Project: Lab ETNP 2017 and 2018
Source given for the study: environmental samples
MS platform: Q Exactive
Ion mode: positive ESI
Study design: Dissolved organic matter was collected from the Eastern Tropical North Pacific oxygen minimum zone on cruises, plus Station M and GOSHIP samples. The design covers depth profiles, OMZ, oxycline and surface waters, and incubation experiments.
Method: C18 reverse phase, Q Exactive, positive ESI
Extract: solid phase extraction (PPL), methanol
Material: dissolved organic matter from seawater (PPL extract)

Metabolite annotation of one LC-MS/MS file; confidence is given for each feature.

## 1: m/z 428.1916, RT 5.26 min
1. 393.155   100 [C20H25O8+]
2. 347.149   76 [C19H23O6+]
3. 375.144   75 [C20H23O7+]
4. 329.139   54 [C19H21O5+]
5. 365.160   49 [C19H25O7+]
6. 411.167   47
7. 301.144   44 [C18H21O4+]
8. 287.128   30 [C17H19O4+]
9. 351.144   29 [C18H23O7+]
10. 357.134   29 [C20H21O6+]
11. 387.139   28
12. 333.134   26 [C18H21O6+]
13. 319.154   26 [C18H23O5+]
14. 305.139   25 [C17H21O5+]
Annotation: Likely formula C20H26O9 ([M+NH4]+, ion C20H30NO9+). Confidence 0.96.

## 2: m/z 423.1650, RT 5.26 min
1. 89.060   100 [C4H9O2+]
2. 133.086   64 [C6H13O3+]
3. 423.166   37 [C21H27O9+ precursor]
4. 177.112   23 [C8H17O4+]
5. 405.154   17 [C21H25O8+]
6. 80.055   16
7. 359.150   16 [C20H23O6+]
8. 102.068   13
9. 387.141   12
10. 341.138   11 [C20H21O5+]
11. 87.044   11 [C4H7O2+]
12. 313.144   10 [C19H21O4+]
13. 155.099   10
14. 221.138   9 [C10H21O5+]
Annotation: Best ion formula, uncertain: C21H27O9+. Confidence 0.74.

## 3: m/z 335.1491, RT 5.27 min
1. 335.149   100 [C18H23O6+ precursor]
2. 317.140   53 [C18H21O5+]
3. 271.133   44 [C17H19O3+]
4. 289.144   39 [C17H21O4+]
5. 229.122   36 [C15H17O2+]
6. 243.138   33 [C16H19O2+]
7. 299.128   23 [C18H19O4+]
8. 225.127   22 [C16H17O+]
9. 157.101   22 [C12H13+]
10. 215.107   21 [C14H15O2+]
11. 211.112   21 [C15H15O+]
12. 257.118   20 [C16H17O3+]
13. 253.123   19 [C17H17O2+]
14. 183.117   18 [C14H15+]
Annotation: Ion formula C18H23O6+; adduct and structure open. Confidence 1.00.

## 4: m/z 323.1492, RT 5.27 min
1. 323.150   100 [C17H23O6+ precursor]
2. 305.139   77 [C17H21O5+]
3. 259.133   74 [C16H19O3+]
4. 277.144   64 [C16H21O4+]
5. 217.122   53 [C14H17O2+]
6. 231.138   48 [C15H19O2+]
7. 287.128   47 [C17H19O4+]
8. 305.102   44
9. 171.117   41 [C13H15+]
10. 241.122   40 [C16H17O2+]
11. 213.128   39 [C15H17O+]
12. 157.101   33 [C12H13+]
13. 203.107   32 [C13H15O2+]
14. 159.117   30 [C12H15+]
Annotation: Likely formula C17H22O6 ([M+H]+, ion C17H23O6+). Confidence 0.90.

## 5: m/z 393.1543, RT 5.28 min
1. 393.153   100 [C20H25O8+ precursor]
2. 375.145   40 [C20H23O7+]
3. 329.139   33 [C19H21O5+]
4. 347.149   27 [C19H23O6+]
5. 357.133   20 [C20H21O6+]
6. 301.144   20 [C18H21O4+]
7. 283.133   19 [C18H19O3+]
8. 311.128   17 [C19H19O4+]
9. 241.122   16 [C16H17O2+]
10. 255.138   16 [C17H19O2+]
11. 329.175   15
12. 269.118   14 [C17H17O3+]
13. 287.128   13 [C17H19O4+]
14. 315.123   12 [C18H19O5+]
Annotation: Ion formula C20H25O8+; adduct and structure open. Confidence 1.00.

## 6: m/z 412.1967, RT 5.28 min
1. 377.160   100 [C20H25O7+]
2. 359.149   62 [C20H23O6+]
3. 331.154   61 [C19H23O5+]
4. 395.176   48
5. 313.144   41 [C19H21O4+]
6. 349.165   39 [C19H25O6+]
7. 377.121   37
8. 395.133   29
9. 285.149   28 [C18H21O3+]
10. 349.128   27 [C18H21O7+]
11. 331.117   25
12. 341.139   22 [C20H21O5+]
13. 317.139   20 [C18H21O5+]
14. 335.150   18 [C18H23O6+]
Annotation: Likely formula C20H26O8 ([M+NH4]+, ion C20H30NO8+). Confidence 0.96.

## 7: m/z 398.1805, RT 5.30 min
1. 363.144   100 [C19H23O7+]
2. 381.154   71 [C19H25O8+]
3. 317.139   62 [C18H21O5+]
4. 345.133   56 [C19H21O6+]
5. 335.149   52 [C18H23O6+]
6. 299.128   35 [C18H19O4+]
7. 345.171   27
8. 363.182   25
9. 289.144   24 [C17H21O4+]
10. 271.134   24 [C17H19O3+]
11. 229.122   20 [C15H17O2+]
12. 299.164   19
13. 275.128   19 [C16H19O4+]
14. 317.175   19
Annotation: Likely formula C19H24O8 ([M+NH4]+, ion C19H28NO8+). Confidence 0.98.

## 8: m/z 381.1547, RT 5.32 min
1. 381.153   100 [C19H25O8+ precursor]
2. 317.139   81 [C18H21O5+]
3. 363.144   81 [C19H23O7+]
4. 345.134   70 [C19H21O6+]
5. 299.128   59 [C18H19O4+]
6. 271.133   56 [C17H19O3+]
7. 335.150   54 [C18H23O6+]
8. 229.123   45 [C15H17O2+]
9. 289.144   42 [C17H21O4+]
10. 345.170   39
11. 257.117   35 [C16H17O3+]
12. 243.138   34 [C16H19O2+]
13. 173.096   31 [C12H13O+]
14. 215.107   30 [C14H15O2+]
Annotation: Ion formula C19H25O8+; adduct and structure open. Confidence 1.00.

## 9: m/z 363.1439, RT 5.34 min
1. 113.060   100 [C6H9O2+]
2. 135.047   69
3. 363.143   7 [C19H23O7+ precursor]
4. 161.063   6
5. 75.027   3
6. 345.133   2
7. 345.173   2
Annotation: Ion formula C19H23O7+; adduct and structure open. Possibly formed in the source. Confidence 0.98.

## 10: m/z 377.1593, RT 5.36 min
1. 377.160   100 [C20H25O7+ precursor]
2. 359.150   34 [C20H23O6+]
3. 313.144   31 [C19H21O4+]
4. 331.155   23 [C19H23O5+]
5. 285.149   20 [C18H21O3+]
6. 341.140   18 [C20H21O5+]
7. 295.133   16 [C19H19O3+]
8. 267.139   15 [C18H19O2+]
9. 157.101   14 [C12H13+]
10. 225.127   12 [C16H17O+]
11. 271.133   12 [C17H19O3+]
12. 183.116   11 [C14H15+]
13. 257.117   11 [C16H17O3+]
14. 269.154   11 [C18H21O2+]
Annotation: Ion formula C20H25O7+; adduct and structure open. Confidence 1.00.

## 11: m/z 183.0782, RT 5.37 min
1. 98.984   100 [H4O4P+]
2. 127.015   35 [C2H8O4P+]
3. 155.047   11 [C4H12O4P+]
Annotation: Triethyl phosphate, CCOP(=O)(OCC)OCC; C6H15O4P, [M+H]+. No standard was run. Confidence 0.98.
Structure candidates for C6H15O4P [M+H]+, most likely first: Triethyl phosphate, CCOP(=O)(OCC)OCC 0.98; other 0.02

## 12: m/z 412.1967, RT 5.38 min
1. 377.160   100 [C20H25O7+]
2. 395.174   65
3. 331.154   61 [C19H23O5+]
4. 359.150   60 [C20H23O6+]
5. 313.144   40 [C19H21O4+]
6. 349.165   38 [C19H25O6+]
7. 285.149   30 [C18H21O3+]
8. 377.121   28
9. 303.160   25 [C18H23O4+]
10. 349.127   24
11. 331.117   23 [C18H19O6+]
12. 341.139   21 [C20H21O5+]
13. 271.133   18 [C17H19O3+]
14. 317.139   18 [C18H21O5+]
Annotation: Likely formula C20H26O8 ([M+NH4]+, ion C20H30NO8+). Confidence 0.95.

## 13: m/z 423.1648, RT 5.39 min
1. 423.165   100 [C21H27O9+ precursor]
2. 359.150   42 [C20H23O6+]
3. 405.151   42
4. 341.139   31 [C20H21O5+]
5. 387.140   29
6. 313.145   24 [C19H21O4+]
7. 299.128   21 [C18H19O4+]
8. 377.159   20 [C20H25O7+]
9. 295.134   17 [C19H19O3+]
10. 253.123   17 [C17H17O2+]
11. 119.086   17 [C9H11+]
12. 267.139   17 [C18H19O2+]
13. 345.134   16 [C19H21O6+]
14. 145.101   16 [C11H13+]
Annotation: Likely formula C21H26O9 ([M+H]+, ion C21H27O9+). Confidence 0.92.

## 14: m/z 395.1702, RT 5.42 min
1. 395.169   100 [C20H27O8+ precursor]
2. 331.154   97 [C19H23O5+]
3. 377.160   91 [C20H25O7+]
4. 313.144   79 [C19H21O4+]
5. 359.149   70 [C20H23O6+]
6. 285.148   61 [C18H21O3+]
7. 271.133   51 [C17H19O3+]
8. 349.165   44 [C19H25O6+]
9. 303.159   41 [C18H23O4+]
10. 295.132   35 [C19H19O3+]
11. 341.139   35 [C20H21O5+]
12. 225.128   35 [C16H17O+]
13. 215.107   35 [C14H15O2+]
14. 267.138   34 [C18H19O2+]
Annotation: Ion formula C20H27O8+; adduct and structure open. Confidence 1.00.

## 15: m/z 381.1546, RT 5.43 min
1. 381.154   100 [C19H25O8+ precursor]
2. 363.145   90 [C19H23O7+]
3. 317.139   85 [C18H21O5+]
4. 299.128   63 [C18H19O4+]
5. 271.133   62 [C17H19O3+]
6. 345.133   57 [C19H21O6+]
7. 289.144   48 [C17H21O4+]
8. 335.149   48 [C18H23O6+]
9. 275.128   40 [C16H19O4+]
10. 243.138   39 [C16H19O2+]
11. 257.117   39 [C16H17O3+]
12. 229.123   36 [C15H17O2+]
13. 345.170   35
14. 299.164   35
Annotation: Ion formula C19H25O8+; adduct and structure open. Confidence 1.00.

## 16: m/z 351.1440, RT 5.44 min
1. 351.143   100 [C18H23O7+ precursor]
2. 333.134   68 [C18H21O6+]
3. 287.128   57 [C17H19O4+]
4. 305.139   53 [C17H21O5+]
5. 333.171   36
6. 241.123   34 [C16H17O2+]
7. 315.123   34 [C18H19O5+]
8. 259.133   34 [C16H19O3+]
9. 287.164   31
10. 315.159   29
11. 269.118   28 [C17H17O3+]
12. 217.122   26 [C14H17O2+]
13. 245.117   25 [C15H17O3+]
14. 213.127   25 [C15H17O+]
Annotation: Likely formula C18H22O7 ([M+H]+, ion C18H23O7+). Confidence 0.95.

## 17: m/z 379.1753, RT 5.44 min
1. 379.177   100 [C20H27O7+ precursor]
2. 361.166   95 [C20H25O6+]
3. 315.159   81 [C19H23O4+]
4. 343.155   62 [C20H23O5+]
5. 361.127   60
6. 315.123   54 [C18H19O5+]
7. 333.170   50 [C19H25O5+]
8. 297.149   48 [C19H21O3+]
9. 333.133   46 [C18H21O6+]
10. 269.154   45 [C18H21O2+]
11. 287.129   37 [C17H19O4+]
12. 241.122   35 [C16H17O2+]
13. 269.118   34 [C17H17O3+]
14. 227.108   32 [C15H15O2+]
Annotation: Likely formula C20H26O7 ([M+H]+, ion C20H27O7+). Confidence 0.93.

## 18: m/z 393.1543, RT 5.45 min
1. 393.153   100 [C20H25O8+ precursor]
2. 375.144   38 [C20H23O7+]
3. 329.139   27 [C19H21O5+]
4. 357.133   19 [C20H21O6+]
5. 283.133   19 [C18H19O3+]
6. 311.128   19 [C19H19O4+]
7. 301.144   19 [C18H21O4+]
8. 375.182   17
9. 347.149   15 [C19H23O6+]
10. 255.138   15 [C17H19O2+]
11. 329.175   14
12. 311.164   13
13. 241.122   13 [C16H17O2+]
14. 269.119   12
Annotation: Ion formula C20H25O8+; adduct and structure open. Confidence 1.00.

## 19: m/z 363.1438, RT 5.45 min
1. 113.060   100 [C6H9O2+]
2. 135.047   73
3. 161.063   8
4. 363.144   5 [C19H23O7+ precursor]
5. 75.027   4
6. 87.044   3
Annotation: Ion formula C19H23O7+; adduct and structure open. Possibly formed in the source. Confidence 0.98.

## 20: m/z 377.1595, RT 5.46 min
1. 377.159   100 [C20H25O7+ precursor]
2. 313.144   31 [C19H21O4+]
3. 359.149   30 [C20H23O6+]
4. 331.155   25 [C19H23O5+]
5. 285.149   19 [C18H21O3+]
6. 341.139   19 [C20H21O5+]
7. 271.133   16 [C17H19O3+]
8. 267.138   14 [C18H19O2+]
9. 295.133   14 [C19H19O3+]
10. 359.111   11
11. 253.122   11 [C17H17O2+]
12. 225.128   10 [C16H17O+]
13. 211.113   10 [C15H15O+]
14. 269.154   9 [C18H21O2+]
Annotation: Ion formula C20H25O7+; adduct and structure open. Confidence 1.00.

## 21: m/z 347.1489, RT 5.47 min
1. 347.149   100 [C19H23O6+ precursor]
2. 301.144   34 [C18H21O4+]
3. 329.139   28 [C19H21O5+]
4. 283.133   23 [C18H19O3+]
5. 255.139   22 [C17H19O2+]
6. 283.169   13
7. 329.177   13
8. 241.122   13 [C16H17O2+]
9. 213.128   11 [C15H17O+]
10. 311.129   11 [C19H19O4+]
11. 171.117   11 [C13H15+]
12. 157.101   11 [C12H13+]
13. 159.117   11 [C12H15+]
14. 237.128   10 [C17H17O+]
Annotation: Ion formula C19H23O6+; adduct and structure open. Confidence 1.00.

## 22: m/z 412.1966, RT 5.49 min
1. 377.160   100 [C20H25O7+]
2. 331.154   65 [C19H23O5+]
3. 395.173   63
4. 359.149   62 [C20H23O6+]
5. 313.144   47 [C19H21O4+]
6. 349.165   45 [C19H25O6+]
7. 285.149   33 [C18H21O3+]
8. 377.121   32
9. 341.139   25 [C20H21O5+]
10. 349.127   24
11. 303.159   22 [C18H23O4+]
12. 331.117   20 [C18H19O6+]
13. 243.138   19 [C16H19O2+]
14. 317.138   18 [C18H21O5+]
Annotation: Likely formula C20H26O8 ([M+NH4]+, ion C20H30NO8+). Confidence 0.97.

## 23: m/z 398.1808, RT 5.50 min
1. 363.144   100 [C19H23O7+]
2. 381.154   73 [C19H25O8+]
3. 317.138   65 [C18H21O5+]
4. 335.149   57 [C18H23O6+]
5. 345.134   54 [C19H21O6+]
6. 299.128   41 [C18H19O4+]
7. 289.144   39 [C17H21O4+]
8. 363.181   34
9. 345.171   32
10. 271.133   31 [C17H19O3+]
11. 317.175   26
12. 299.165   23
13. 243.138   22 [C16H19O2+]
14. 303.122   21 [C17H19O5+]
Annotation: Likely formula C19H24O8 ([M+NH4]+, ion C19H28NO8+). Confidence 0.98.

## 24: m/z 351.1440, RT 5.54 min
1. 351.143   100 [C18H23O7+ precursor]
2. 287.128   60 [C17H19O4+]
3. 333.134   59 [C18H21O6+]
4. 305.139   46 [C17H21O5+]
5. 259.133   39 [C16H19O3+]
6. 287.164   35
7. 315.123   34 [C18H19O5+]
8. 241.122   32 [C16H17O2+]
9. 315.160   29
10. 333.171   29
11. 269.118   28 [C17H17O3+]
12. 245.117   27 [C15H17O3+]
13. 213.128   25 [C15H17O+]
14. 227.107   24 [C15H15O2+]
Annotation: Ion formula C18H23O7+; adduct and structure open. Confidence 1.00.

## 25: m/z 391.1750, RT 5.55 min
1. 149.024   100 [C8H5O3+]
2. 391.176   34 [C21H27O7+ precursor]
3. 167.034   11 [C8H7O4+]
4. 373.166   10
5. 373.127   9
6. 327.160   9 [C20H23O4+]
7. 345.171   7 [C20H25O5+]
8. 355.155   7 [C21H23O5+]
9. 253.123   5 [C17H17O2+]
10. 285.149   5 [C18H21O3+]
11. 309.149   5 [C20H21O3+]
12. 299.128   5 [C18H19O4+]
13. 327.123   5 [C19H19O5+]
14. 299.165   5 [C19H23O3+]
Annotation: Ion formula C21H27O7+; adduct and structure open. Confidence 1.00.

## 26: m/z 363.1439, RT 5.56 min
1. 363.142   100 [C19H23O7+ precursor]
2. 113.060   77 [C6H9O2+]
3. 135.047   49
4. 345.133   30 [C19H21O6+]
5. 345.171   30
6. 299.165   27
7. 317.139   25 [C18H21O5+]
8. 299.128   20 [C18H19O4+]
9. 271.133   17 [C17H19O3+]
10. 327.160   16
11. 211.112   15 [C15H15O+]
12. 317.175   15
13. 229.123   14 [C15H17O2+]
14. 281.154   14
Annotation: Ion formula C19H23O7+; adduct and structure open. Confidence 0.99.

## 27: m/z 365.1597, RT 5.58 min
1. 365.159   100 [C19H25O7+ precursor]
2. 301.144   81 [C18H21O4+]
3. 347.149   75 [C19H23O6+]
4. 329.139   46 [C19H21O5+]
5. 283.133   41 [C18H19O3+]
6. 319.154   40 [C18H23O5+]
7. 255.138   40 [C17H19O2+]
8. 273.149   34 [C17H21O3+]
9. 259.133   33 [C16H19O3+]
10. 287.128   27 [C17H19O4+]
11. 213.128   27 [C15H17O+]
12. 171.117   26 [C13H15+]
13. 241.123   25 [C16H17O2+]
14. 227.143   25 [C16H19O+]
Annotation: Likely formula C19H24O7 ([M+H]+, ion C19H25O7+). Confidence 0.89.

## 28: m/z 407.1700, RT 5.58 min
1. 407.169   100 [C21H27O8+ precursor]
2. 343.155   39 [C20H23O5+]
3. 389.160   32 [C21H25O7+]
4. 297.149   21 [C19H21O3+]
5. 325.144   20 [C20H21O4+]
6. 371.148   20 [C21H23O6+]
7. 315.159   20 [C19H23O4+]
8. 361.167   18
9. 255.138   17 [C17H19O2+]
10. 283.134   15 [C18H19O3+]
11. 269.121   13
12. 171.117   13 [C13H15+]
13. 301.144   12 [C18H21O4+]
14. 389.121   12
Annotation: Likely formula C21H26O8 ([M+H]+, ion C21H27O8+). Confidence 0.73.

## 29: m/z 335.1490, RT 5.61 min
1. 335.149   100 [C18H23O6+ precursor]
2. 317.139   42 [C18H21O5+]
3. 289.144   41 [C17H21O4+]
4. 271.133   41 [C17H19O3+]
5. 243.138   30 [C16H19O2+]
6. 229.123   25 [C15H17O2+]
7. 299.128   21 [C18H19O4+]
8. 225.128   20 [C16H17O+]
9. 317.176   19
10. 157.101   17 [C12H13+]
11. 159.117   16 [C12H15+]
12. 173.096   16 [C12H13O+]
13. 211.112   16 [C15H15O+]
14. 201.127   15 [C14H17O+]
Annotation: Ion formula C18H23O6+; adduct and structure open. Confidence 1.00.

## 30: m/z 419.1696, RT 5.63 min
1. 419.169   100 [C22H27O8+ precursor]
2. 401.159   21 [C22H25O7+]
3. 355.154   14 [C21H23O5+]
4. 373.165   12 [C21H25O6+]
5. 337.143   10 [C21H21O4+]
6. 309.149   8 [C20H21O3+]
7. 327.160   8 [C20H23O4+]
8. 383.144   8
9. 295.130   7
10. 171.117   7 [C13H15+]
11. 355.192   7
12. 281.153   6 [C19H21O2+]
13. 313.144   6 [C19H21O4+]
14. 107.086   6 [C8H11+]
Annotation: Best ion formula, uncertain: C22H27O8+. Confidence 0.73.

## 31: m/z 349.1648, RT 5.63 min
1. 349.165   100 [C19H25O6+ precursor]
2. 331.155   74 [C19H23O5+]
3. 285.149   72 [C18H21O3+]
4. 303.160   53 [C18H23O4+]
5. 257.154   39 [C17H21O2+]
6. 313.144   36 [C19H21O4+]
7. 243.138   33 [C16H19O2+]
8. 285.113   31 [C17H17O4+]
9. 331.117   31
10. 303.123   29 [C17H19O5+]
11. 239.143   25 [C17H19O+]
12. 267.138   25 [C18H19O2+]
13. 215.107   22 [C14H15O2+]
14. 173.096   22 [C12H13O+]
Annotation: Ion formula C19H25O6+; adduct and structure open. Confidence 1.00.

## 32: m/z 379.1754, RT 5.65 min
1. 379.176   100 [C20H27O7+ precursor]
2. 361.166   72 [C20H25O6+]
3. 315.159   62 [C19H23O4+]
4. 297.149   48 [C19H21O3+]
5. 343.155   48 [C20H23O5+]
6. 315.123   43 [C18H19O5+]
7. 361.127   41
8. 269.154   39 [C18H21O2+]
9. 333.171   36 [C19H25O5+]
10. 287.164   30 [C18H23O3+]
11. 255.138   29 [C17H19O2+]
12. 301.144   28 [C18H21O4+]
13. 333.133   27 [C18H21O6+]
14. 287.128   26 [C17H19O4+]
Annotation: Likely formula C20H26O7 ([M+H]+, ion C20H27O7+). Confidence 0.93.

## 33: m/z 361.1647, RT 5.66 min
1. 361.165   100 [C20H25O6+ precursor]
2. 343.155   27 [C20H23O5+]
3. 297.149   23 [C19H21O3+]
4. 315.159   22 [C19H23O4+]
5. 269.154   15 [C18H21O2+]
6. 343.119   14
7. 325.144   12 [C20H21O4+]
8. 241.122   11 [C16H17O2+]
9. 255.138   11 [C17H19O2+]
10. 157.102   11 [C12H13+]
11. 251.143   10 [C18H19O+]
12. 301.144   9 [C18H21O4+]
13. 315.123   9 [C18H19O5+]
14. 269.118   8 [C17H17O3+]
Annotation: Ion formula C20H25O6+; adduct and structure open. Confidence 1.00.
